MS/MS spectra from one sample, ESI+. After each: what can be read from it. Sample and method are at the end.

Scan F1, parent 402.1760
91.055 = 4 "C7H7+"
119.086 = 100 "C9H11+"
120.089 = 3
Likely formula C18H24O9 ([M+NH4]+, ion C18H28NO9+). Confidence 0.99. Energy setting: 27.5.

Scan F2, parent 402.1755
91.055 = 4 "C7H7+"
119.086 = 100 "C9H11+"
Likely formula C18H24O9 ([M+NH4]+, ion C18H28NO9+). Confidence 0.99. Energy setting: 27.5.

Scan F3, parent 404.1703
91.055 = 3 "C7H7+"
110.060 = 3 "C6H8NO+"
132.081 = 7 "C9H10N+"
146.096 = 6 "C10H12N+"
147.104 = 5 "C10H13N+•"
164.107 = 4 "C10H14NO+"
172.112 = 4 "C12H14N+"
174.092 = 6 "C11H12NO+"
186.128 = 4 "C13H16N+"
188.107 = 3 "C12H14NO+"
200.107 = 7 "C13H14NO+"
214.123 = 8 "C14H16NO+"
215.131 = 11 "C14H17NO+•"
228.138 = 10 "C15H18NO+"
316.154 = 8 "C18H22NO4+ loss of C3H4O3"
322.128 = 28 "C16H20NO6+ loss of C5H6O"
344.149 = 11 "C19H22NO5+ loss of C2H4O2"
404.170 = 100 "precursor"
Ion formula probably C21H26NO7+. Confidence 0.70. Energy setting: 27.5.

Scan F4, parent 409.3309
55.055 = 63 "C4H7+"
57.071 = 83 "C4H9+"
69.071 = 100 "C5H9+"
71.086 = 45 "C5H11+"
81.070 = 33 "C6H9+"
83.086 = 39 "C6H11+"
93.071 = 26 "C7H9+"
95.086 = 54 "C7H11+"
97.102 = 52 "C7H13+"
107.086 = 25 "C8H11+"
109.101 = 30 "C8H13+"
121.101 = 30 "C9H13+"
125.023 = 60 "C6H5O3+"
127.039 = 53 "C6H7O3+"
133.100 = 25
177.091 = 33 "C11H13O2+"
373.309 = 49 "C25H41O2+ loss of 2 H2O"
391.319 = 77
The ion is C25H45O4+. Confidence 0.98. Energy setting: 27.5.
Candidates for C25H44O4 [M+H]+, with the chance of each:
CCC(C)CC(C)CC(C)CC(C)C=C(C)C=C(C)CC(C)C(C(=O)O)C(=O)O: 5%
3-prop-2-enoxycarbonylhenicos-5-enoic acid, C=CCOC(=O)C(CC=CCCCCCCCCCCCCCCC)CC(=O)O: 5%
other: 90%

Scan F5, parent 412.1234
69.930 = 9
83.050 = 11 "C5H7O+"
111.044 = 11 "C6H7O2+"
122.060 = 11 "C7H8NO+"
123.044 = 10 "C7H7O2+"
132.044 = 13 "C8H6NO+"
146.060 = 10 "C9H8NO+"
147.044 = 16 "C9H7O2+"
150.055 = 100 "C8H8NO2+"
163.039 = 12 "C9H7O3+"
164.071 = 15 "C9H10NO2+"
176.070 = 9 "C10H10NO2+"
178.050 = 30 "C9H8NO3+"
192.065 = 22 "C10H10NO3+"
203.034 = 12 "C11H7O4+"
220.060 = 99 "C11H10NO4+"
238.071 = 17 "C11H12NO5+"
412.123 = 22 "precursor"
The ion is C18H22NO10+. Confidence 0.96. Energy setting: 27.5.

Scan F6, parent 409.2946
55.055 = 35 "C4H7+"
67.055 = 85 "C5H7+"
79.055 = 71 "C6H7+"
81.071 = 100 "C6H9+"
91.055 = 68 "C7H7+"
93.070 = 83 "C7H9+"
95.086 = 71 "C7H11+"
105.070 = 63 "C8H9+"
107.086 = 50 "C8H11+"
109.102 = 27 "C8H13+"
119.086 = 35 "C9H11+"
121.101 = 50 "C9H13+"
131.085 = 33 "C10H11+"
133.101 = 38 "C10H13+"
145.101 = 32 "C11H13+"
355.263 = 47 "C24H35O2+ loss of 3 H2O"
373.275 = 49 "C24H37O3+ loss of 2 H2O"
391.284 = 69 "C24H39O4+ loss of H2O"
The ion is C24H41O5+. Confidence 0.99. Energy setting: 27.5.

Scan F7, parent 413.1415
70.066 = 4
120.066 = 8 "C4H10NO3+ (*NC(C(=O)O)C(C)O)"
136.062 = 100 "C5H6N5+ protonated adenine"
162.041 = 60 "C6H4N5O+"
163.039 = 5 "C9H7O3+"
281.099 = 51 "C10H13N6O4+ (*n1cnc2c(NC(=O)NC(C(=O)O)C(C)O)ncnc21)"
413.140 = 20 "precursor"
C15H20N6O8, seen as [M+H]+. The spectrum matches N6-Threonylcarbamoyladenosine, C1(n2cnc3c(NC(=O)NC(C(=O)O)C(C)O)ncnc32)OC(CO)C(O)C1O (MSI level 2). Class: Nucleosides, nucleotides, and analogues > Purine nucleosides. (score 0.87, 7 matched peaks). Energy setting: 27.5.

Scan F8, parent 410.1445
69.034 = 18 "C4H5O+"
70.066 = 23 "C4H8N+"
81.034 = 17 "C5H5O+"
85.029 = 45 "C4H5O2+"
97.029 = 15 "C5H5O2+"
127.039 = 21 "C6H7O3+"
130.065 = 19 "C9H8N+"
143.073 = 30 "C10H9N+•"
144.081 = 90 "C10H10N+"
156.081 = 24 "C11H10N+"
158.096 = 97 "C11H12N+"
168.081 = 25 "C12H10N+"
184.076 = 22 "C12H10NO+"
186.091 = 100 "C12H12NO+"
204.102 = 87 "C12H14NO2+"
252.101 = 16 "C16H14NO2+"
374.124 = 40 "C19H20NO7+ loss of 2 H2O"
392.133 = 51 "C19H22NO8+ loss of H2O"
Likely formula C19H23NO9 ([M+H]+, ion C19H24NO9+). Confidence 0.98. Energy setting: 27.5.

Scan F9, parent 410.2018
69.034 = 9 "C4H5O+"
71.050 = 13 "C4H7O+"
81.034 = 8 "C5H5O+"
84.081 = 24
85.029 = 22 "C4H5O2+"
85.085 = 6
87.008 = 9 "C3H3O3+"
97.029 = 11 "C5H5O2+"
99.044 = 4 "C5H7O2+"
105.019 = 9 "C3H5O4+"
109.029 = 8 "C6H5O2+"
109.101 = 5 "C8H13+"
127.039 = 16 "C6H7O3+"
127.112 = 28 "C8H15O+"
145.050 = 6 "C6H9O4+"
145.122 = 100 "C8H17O2+"
324.084 = 4
342.094 = 5
The ion is C17H32NO10+. Likely class: Saccharolipids. Confidence 0.99. Energy setting: 27.5.

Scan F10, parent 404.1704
132.081 = 4 "C9H10N+"
146.096 = 2 "C10H12N+"
147.104 = 3 "C10H13N+•"
162.091 = 2 "C10H12NO+"
164.107 = 4 "C10H14NO+"
172.112 = 3 "C12H14N+"
174.091 = 7 "C11H12NO+"
186.091 = 3 "C12H12NO+"
186.128 = 4 "C13H16N+"
200.107 = 6 "C13H14NO+"
214.123 = 9 "C14H16NO+"
215.130 = 11 "C14H17NO+•"
228.138 = 10 "C15H18NO+"
298.144 = 3 "C18H20NO3+"
316.155 = 6 "C18H22NO4+ loss of C3H4O3"
322.129 = 7 "C16H20NO6+ loss of C5H6O"
344.149 = 15 "C19H22NO5+ loss of C2H4O2"
404.170 = 100 "precursor"
Ion formula probably C21H26NO7+. Confidence 0.70. Energy setting: 27.5.

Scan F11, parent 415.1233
69.034 = 9 "C4H5O+"
70.066 = 7
81.034 = 10 "C5H5O+"
85.029 = 22 "C4H5O2+"
86.097 = 6
87.008 = 7 "C3H3O3+"
91.055 = 13 "C7H7+"
97.029 = 10 "C5H5O2+"
105.019 = 6 "C3H5O4+"
107.050 = 7 "C7H7O+"
109.029 = 9 "C6H5O2+"
121.065 = 7 "C8H9O+"
125.060 = 10 "C7H9O2+"
127.039 = 18 "C6H7O3+"
145.049 = 5 "C6H9O4+"
149.060 = 26 "C9H9O2+"
159.029 = 5 "C6H7O5+"
167.070 = 100 "C9H11O3+"
Likely formula C18H22O11 ([M+H]+, ion C18H23O11+). Likely class: Organooxygen compounds. Confidence 0.96. Energy setting: 27.5.

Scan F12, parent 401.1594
103.055 = 21 "C8H7+"
107.050 = 73 "C7H7O+"
131.049 = 29 "C9H7O+"
133.065 = 65 "C9H9O+"
149.060 = 24 "C9H9O2+"
167.070 = 35 "C9H11O3+"
177.055 = 42 "C10H9O3+"
191.070 = 37 "C11H11O3+"
209.080 = 65 "C11H13O4+"
237.091 = 41 "C16H13O2+"
263.106 = 25 "C18H15O2+"
265.087 = 33 "C17H13O3+"
282.089 = 24 "C17H14O4+•"
291.102 = 23 "C19H15O3+"
297.112 = 100 "C18H17O4+"
323.128 = 57 "C20H19O4+ loss of C2H6O3"
383.150 = 26 "C22H23O6+ loss of H2O"
401.160 = 33 "precursor"
The ion is C22H25O7+. Confidence 0.98. Energy setting: 27.5.

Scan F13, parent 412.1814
55.019 = 9 "C3H3O+"
69.034 = 37 "C4H5O+"
69.071 = 9 "C5H9+"
70.066 = 8
73.029 = 8 "C3H5O2+"
81.034 = 32 "C5H5O+"
85.029 = 100 "C4H5O2+"
87.008 = 38 "C3H3O3+"
87.081 = 16 "C5H11O+"
97.029 = 41 "C5H5O2+"
99.044 = 21 "C5H7O2+"
105.019 = 56 "C3H5O4+"
109.029 = 31 "C6H5O2+"
127.039 = 79 "C6H7O3+"
145.050 = 38 "C6H9O4+"
147.101 = 9 "C7H15O3+"
159.029 = 23 "C6H7O5+"
231.050 = 20
Likely formula C16H26O11 ([M+NH4]+, ion C16H30NO11+). Confidence 0.97. Energy setting: 27.5.

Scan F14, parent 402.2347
55.055 = 8 "C4H7+"
69.071 = 4 "C5H9+"
72.081 = 100 "C4H10N+"
86.097 = 41 "C5H12N+"
87.056 = 6 "C3H7N2O+"
110.072 = 6 "C5H8N3+"
127.087 = 5 "C6H11N2O+"
141.102 = 6 "C7H13N2O+"
155.118 = 5 "C8H15N2O+"
169.097 = 10 "C8H13N2O2+"
186.124 = 5 "C8H16N3O2+"
189.123 = 10 "C8H17N2O3+"
197.092 = 8 "C9H13N2O3+"
200.140 = 8 "C9H18N3O2+"
214.119 = 45 "C9H16N3O3+"
228.134 = 5 "C10H18N3O3+"
282.181 = 7 "C14H24N3O3+"
317.090 = 5
Likely formula C17H31N5O6 ([M+H]+, ion C17H32N5O6+). Likely class: Polypeptides. Confidence 0.95. Energy setting: 27.5.

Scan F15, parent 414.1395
83.050 = 34 "C5H7O+"
84.045 = 36 "C4H6NO+"
95.050 = 46 "C6H7O+"
111.044 = 39 "C6H7O2+"
123.044 = 100 "C7H7O2+"
129.055 = 17 "C6H9O3+"
139.039 = 21 "C7H7O3+"
161.060 = 18 "C10H9O2+"
163.039 = 49 "C9H7O3+"
165.078 = 27 "C9H11NO2+•"
176.071 = 51 "C10H10NO2+"
177.055 = 19 "C10H9O3+"
178.086 = 19 "C10H12NO2+"
194.081 = 27 "C10H12NO3+"
204.066 = 85 "C11H10NO3+"
222.076 = 73 "C11H12NO4+"
396.129 = 37 "C18H22NO9+ loss of H2O"
414.141 = 47 "precursor"
The ion is C18H24NO10+. Likely class: Organooxygen compounds. Confidence 0.97. Energy setting: 27.5.

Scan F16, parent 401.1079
61.029 = 4
69.034 = 9 "C4H5O+"
70.066 = 4
81.034 = 4
85.029 = 19 "C4H5O2+"
97.029 = 5 "C5H5O2+"
127.039 = 5 "C6H7O3+"
167.070 = 7 "C9H11O3+"
178.026 = 21 "C9H6O4+•"
179.034 = 4 "C9H7O4+"
193.050 = 28 "C10H9O4+"
222.052 = 9
224.031 = 30 "C10H8O6+•"
239.055 = 100 "C11H11O6+"
315.086 = 5
330.109 = 4
383.148 = 12
401.103 = 9
Likely formula C17H20O11 ([M+H]+, ion C17H21O11+). Confidence 0.99. Energy setting: 27.5.

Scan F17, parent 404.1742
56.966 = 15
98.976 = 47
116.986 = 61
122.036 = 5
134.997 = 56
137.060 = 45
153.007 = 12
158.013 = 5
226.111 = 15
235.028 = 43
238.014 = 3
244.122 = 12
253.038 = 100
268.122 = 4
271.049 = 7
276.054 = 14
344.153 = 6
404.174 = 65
Unassigned. Energy setting: 27.5.

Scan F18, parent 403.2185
55.055 = 8 "C4H7+"
70.066 = 5 "C4H8N+"
72.081 = 100 "C4H10N+"
85.029 = 4
86.097 = 40 "C5H12N+"
143.118 = 27 "C7H15N2O+"
171.113 = 17 "C8H15N2O2+"
207.065 = 8 "C11H11O4+"
225.159 = 5 "C12H21N2O2+"
233.113 = 22 "C9H17N2O5+"
270.181 = 5 "C13H24N3O3+"
Likely formula C17H30N4O7 ([M+H]+, ion C17H31N4O7+). Confidence 0.98. Energy setting: 27.5.
Candidates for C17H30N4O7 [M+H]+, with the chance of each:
CC(C)CC(NC(=O)CN)C(=O)NC(C(=O)NC(CC(=O)O)C(=O)O)C(C)C (in silico): 7%
CCC(C)C(NC(=O)CN)C(=O)NC(C(=O)NC(CC(=O)O)C(=O)O)C(C)C (in silico): 4%
other: 89%

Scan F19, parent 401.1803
69.034 = 71 "C4H5O+"
69.071 = 41 "C5H9+"
79.055 = 31 "C6H7+"
81.034 = 63 "C5H5O+"
81.071 = 63 "C6H9+"
85.029 = 100 "C4H5O2+"
87.008 = 56 "C3H3O3+"
93.070 = 50 "C7H9+"
95.086 = 34 "C7H11+"
97.029 = 49 "C5H5O2+"
97.065 = 44 "C6H9O+"
105.019 = 38 "C3H5O4+"
105.070 = 40 "C8H9+"
107.086 = 67 "C8H11+"
109.029 = 45 "C6H5O2+"
127.039 = 82 "C6H7O3+"
135.117 = 45 "C10H15+"
153.127 = 37 "C10H17O+"
Likely formula C19H28O9 ([M+H]+, ion C19H29O9+). Confidence 0.91. Energy setting: 27.5.

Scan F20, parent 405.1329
107.049 = 44 "C7H7O+"
121.029 = 30 "C7H5O2+"
123.044 = 21 "C7H7O2+"
133.028 = 24 "C8H5O2+"
177.055 = 19 "C10H9O3+"
181.065 = 27 "C13H9O+"
227.070 = 24 "C14H11O3+"
262.062 = 23 "C17H10O3+•"
277.085 = 60 "C18H13O3+"
285.091 = 21 "C20H13O2+"
293.080 = 92 "C18H13O4+"
309.090 = 30
327.101 = 44 "C22H15O3+ loss of C2H6O3"
337.086 = 27 "C23H13O3+ loss of CH8O3"
355.096 = 100 "C23H15O4+ loss of CH6O2"
369.112 = 34 "C24H17O4+ loss of 2 H2O"
387.122 = 91 "C24H19O5+ loss of H2O"
405.133 = 58 "precursor"
Ion formula probably C24H21O6+. Confidence 0.89. Energy setting: 27.5.

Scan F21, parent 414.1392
83.050 = 51 "C5H7O+"
84.045 = 38 "C4H6NO+"
111.044 = 68 "C6H7O2+"
123.044 = 57 "C7H7O2+"
129.055 = 27 "C6H9O3+"
135.044 = 24 "C8H7O2+"
139.039 = 28 "C7H7O3+"
157.049 = 21 "C7H9O4+"
163.039 = 69 "C9H7O3+"
165.079 = 29 "C9H11NO2+•"
176.070 = 64 "C10H10NO2+"
177.055 = 28 "C10H9O3+"
179.034 = 23 "C9H7O4+"
204.065 = 100 "C11H10NO3+"
205.050 = 25 "C11H9O4+"
222.076 = 82 "C11H12NO4+"
396.129 = 54 "C18H22NO9+ loss of H2O"
414.141 = 68 "precursor"
The ion is C18H24NO10+. Likely class: Organooxygen compounds. Confidence 0.97. Energy setting: 27.5.

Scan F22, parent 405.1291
197.071 = 12 "C12H9N2O+"
211.086 = 14 "C13H11N2O+"
225.066 = 19 "C13H9N2O2+"
225.101 = 9
239.081 = 30 "C14H11N2O2+"
245.128 = 24 "C14H17N2O2+"
253.097 = 16 "C15H13N2O2+"
257.092 = 9 "C14H13N2O3+"
267.076 = 16 "C15H11N2O3+"
271.107 = 11 "C15H15N2O3+"
281.092 = 17 "C16H13N2O3+"
299.102 = 33 "C16H15N2O4+"
309.087 = 25 "C17H13N2O4+ loss of C2H8O4"
327.097 = 52 "C17H15N2O5+ loss of C2H6O3"
329.113 = 8 "C17H17N2O5+ loss of C2H4O3"
345.108 = 83 "C17H17N2O6+ loss of C2H4O2"
373.103 = 100 "C18H17N2O7+ loss of CH4O"
405.129 = 17 "precursor"
Likely formula C19H20N2O8 ([M+H]+, ion C19H21N2O8+). Confidence 0.81. Energy setting: 27.5.

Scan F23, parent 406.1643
56.050 = 7 "C3H6N+"
58.996 = 10 "C2H3S+"
76.022 = 21 "C2H6NS+"
81.071 = 16 "C6H9+"
84.045 = 24 "C4H6NO+"
86.990 = 6 "C3H3OS+"
87.027 = 6 "C4H7S+"
98.097 = 11 "C6H12N+"
116.017 = 22 "C4H6NOS+"
130.050 = 8 "C5H8NO3+"
144.012 = 8 "C5H6NO2S+"
156.084 = 18 "C8H14NS+"
156.102 = 11 "C8H14NO2+"
157.068 = 8 "C8H13OS+"
162.022 = 19 "C5H8NO3S+"
174.095 = 12 "C8H16NOS+"
179.049 = 9
259.111 = 100 "C11H19N2O3S+"
Likely formula C16H27N3O7S ([M+H]+, ion C16H28N3O7S+). Likely class: Carboxylic acids and derivatives. Confidence 0.93. Energy setting: 27.5.
Candidates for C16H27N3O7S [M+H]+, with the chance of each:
CCCC(CC=O)SCC(NC(=O)CCC(N)C(=O)O)C(=O)NCC(=O)O: 30%
other: 70%

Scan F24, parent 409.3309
55.019 = 8 "C3H3O+"
55.055 = 11 "C4H7+"
57.071 = 12 "C4H9+"
69.071 = 22 "C5H9+"
71.086 = 9 "C5H11+"
81.034 = 10 "C5H5O+"
83.086 = 16 "C6H11+"
85.102 = 7 "C6H13+"
97.102 = 11 "C7H13+"
109.029 = 10 "C6H5O2+"
115.039 = 10 "C5H7O3+"
127.039 = 100 "C6H7O3+"
169.086 = 7 "C9H13O3+"
183.102 = 14 "C10H15O3+"
197.117 = 8 "C11H17O3+"
253.180 = 9 "C15H25O3+"
391.320 = 26 "C25H43O3+ loss of H2O"
409.330 = 8 "precursor"
The ion is C25H45O4+. Confidence 0.97. Energy setting: 27.5.

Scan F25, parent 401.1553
84.045 = 24 "C4H6NO+"
85.029 = 4 "C4H5O2+"
92.050 = 4
110.060 = 100 "C6H8NO+"
130.050 = 12 "C5H8NO3+"
176.070 = 3
222.076 = 4
239.103 = 22 "C11H15N2O4+"
Likely formula C17H24N2O9 ([M+H]+, ion C17H25N2O9+). Likely class: Carboxylic acids and derivatives. Confidence 0.98. Energy setting: 27.5.
Candidates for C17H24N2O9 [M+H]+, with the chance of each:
NC(CCC(=O)Nc1ccccc1OC1OC(CO)C(O)C(O)C1O)C(=O)O (in silico): 12%
NC(CCC(=O)Nc1ccc(OC2OC(CO)C(O)C(O)C2O)cc1)C(=O)O (in silico): 3%
other: 85%

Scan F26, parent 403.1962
69.034 = 5 "C4H5O+"
69.071 = 3
79.055 = 7 "C6H7+"
81.071 = 100 "C6H9+"
85.029 = 11 "C4H5O2+"
91.055 = 4 "C7H7+"
93.071 = 6 "C7H9+"
95.086 = 11 "C7H11+"
98.976 = 4
105.019 = 7 "C3H5O4+"
105.070 = 4
107.050 = 5 "C7H7O+"
109.029 = 3
127.039 = 7 "C6H7O3+"
137.132 = 32 "C10H17+"
167.070 = 6 "C9H11O3+"
181.050 = 4
279.135 = 4
Likely formula C19H30O9 ([M+H]+, ion C19H31O9+). Confidence 0.94. Energy setting: 27.5.
Candidates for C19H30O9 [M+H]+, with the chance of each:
C=CC(C)(CCC=C(C)C)OC1OC(COC(=O)CC(=O)O)C(O)C(O)C1O: 21%
CC(C)=CCCC(C)=CCOC1OC(COC(=O)CC(=O)O)C(O)C(O)C1O: 8%
other: 71%

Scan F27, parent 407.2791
55.055 = 24 "C4H7+"
67.055 = 51 "C5H7+"
69.071 = 26 "C5H9+"
79.055 = 46 "C6H7+"
81.071 = 47 "C6H9+"
91.055 = 65 "C7H7+"
93.070 = 43 "C7H9+"
95.086 = 41 "C7H11+"
105.070 = 68 "C8H9+"
107.086 = 26 "C8H11+"
119.086 = 52 "C9H11+"
121.101 = 20 "C9H13+"
131.086 = 49 "C10H11+"
133.101 = 21 "C10H13+"
145.101 = 27 "C11H13+"
353.248 = 34 "C24H33O2+ loss of 3 H2O"
371.257 = 48 "C24H35O3+ loss of 2 H2O"
389.268 = 100 "C24H37O4+ loss of H2O"
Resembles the [M+H-H2O]+ spectrum of alprostadil (CCCCCC(O)C=CC1C(O)CC(=O)C1CCCCCCC(=O)O, m/z 337.2373); the precursor differs by +C4H6O. Ion formula C24H39O5+. The scaffold is a hypothesis. Energy setting: 27.5.

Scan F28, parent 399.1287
70.066 = 3
137.060 = 3
193.050 = 64 "C10H9O4+"
219.065 = 5 "C12H11O4+"
237.076 = 100 "C12H13O5+"
Likely formula C18H22O10 ([M+H]+, ion C18H23O10+). Likely class: Organooxygen compounds. Confidence 0.99. Energy setting: 27.5.
Candidates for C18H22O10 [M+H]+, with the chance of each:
CC(O)Cc1cc(=O)c2c(O)cc(OC3OC(CO)C(O)C(O)C3O)cc2o1 (in silico): 10%
CC(O)Cc1cc2cc(OC3OC(CO)C(O)C(O)C3O)cc(O)c2c(=O)o1 (in silico): 3%
other: 87%

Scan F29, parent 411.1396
69.034 = 9 "C4H5O+"
71.050 = 5 "C4H7O+"
81.034 = 29 "C5H5O+"
99.044 = 8 "C5H7O2+"
117.055 = 3
118.065 = 5 "C8H8N+"
145.076 = 7 "C9H9N2+"
147.092 = 12 "C9H11N2+"
173.071 = 12 "C10H9N2O+"
175.087 = 11 "C10H11N2O+"
191.081 = 100 "C10H11N2O2+"
289.118 = 6 "C15H17N2O4+"
307.129 = 18 "C15H19N2O5+"
325.139 = 10 "C15H21N2O6+ loss of C3H2O3"
331.128 = 4
375.118 = 15 "C18H19N2O7+ loss of 2 H2O"
393.129 = 30 "C18H21N2O8+ loss of H2O"
Likely formula C18H22N2O9 ([M+H]+, ion C18H23N2O9+). Likely class: Diazanaphthalenes. Confidence 0.97. Energy setting: 27.5.
Candidates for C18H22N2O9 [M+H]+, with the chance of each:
Cc1cc2[nH]c(=O)c(=O)n(CC(O)C(O)C(O)COC(=O)CC(=O)O)c2cc1C (in silico): 19%
other: 81%

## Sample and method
Study organism: Hemerocallis fulva
Mass spectrometer: Q Exactive
Data set: Reference metabolome of Hemerocallis fulva, several tissues, redundant spectra removed
